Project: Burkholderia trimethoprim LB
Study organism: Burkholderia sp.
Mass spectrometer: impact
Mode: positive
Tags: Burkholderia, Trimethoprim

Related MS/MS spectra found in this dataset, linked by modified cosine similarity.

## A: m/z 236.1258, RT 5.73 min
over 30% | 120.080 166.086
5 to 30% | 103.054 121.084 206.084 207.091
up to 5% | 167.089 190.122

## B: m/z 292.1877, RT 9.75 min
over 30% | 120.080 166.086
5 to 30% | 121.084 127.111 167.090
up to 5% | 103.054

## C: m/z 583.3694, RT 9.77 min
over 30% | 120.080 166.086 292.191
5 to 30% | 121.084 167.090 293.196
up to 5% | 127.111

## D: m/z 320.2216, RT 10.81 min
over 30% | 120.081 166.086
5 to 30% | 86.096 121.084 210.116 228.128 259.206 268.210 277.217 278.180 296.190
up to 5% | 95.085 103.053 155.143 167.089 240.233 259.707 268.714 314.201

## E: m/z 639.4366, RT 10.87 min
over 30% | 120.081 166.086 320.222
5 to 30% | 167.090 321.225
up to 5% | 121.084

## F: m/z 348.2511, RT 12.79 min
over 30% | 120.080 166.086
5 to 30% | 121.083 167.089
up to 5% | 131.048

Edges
F = B +C4H8 (56.063)
F = A +C8H16 (112.125)
F = D +C2H4 (28.029)
E = F +C17H25NO3 (291.186)
C = B +C17H25NO3 (291.182)

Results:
F: Level 2: N-Dodecanoylphenylalanine | C21H33NO3 | [M+H]+ | O=C(O)C(Cc1ccccc1)NC(=O)CCCCCCCCCCC Branching and double-bond position are not determined by this spectrum.
B: Ion formula C17H26NO3+; adduct and structure open.
A: Fragments: 190.122 C12H16NO+, 166.086 C9H12NO2+, 120.080 C8H10N+, 103.054 C8H7+. Phe-C4:0, C13H17NO3, [M+H]+, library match (level 2). SMILES CCCC(=O)NC(Cc1ccccc1)C(=O)O
D: Tentative: Phe-C10:0 (C19H29NO3, [M+H]+), CCCCCCCCCC(=O)NC(Cc1ccccc1)C(=O)O, or a close isomer.
E: Fragment formulas: 320.222 C19H30NO3+, 166.086 C9H12NO2+, 120.081 C8H10N+. Ion formula C38H59N2O6+; adduct and structure open. Likely class: Carboxylic acids and derivatives.
C: Ion formula C34H51N2O6+; adduct and structure open. Likely class: Carboxylic acids and derivatives.
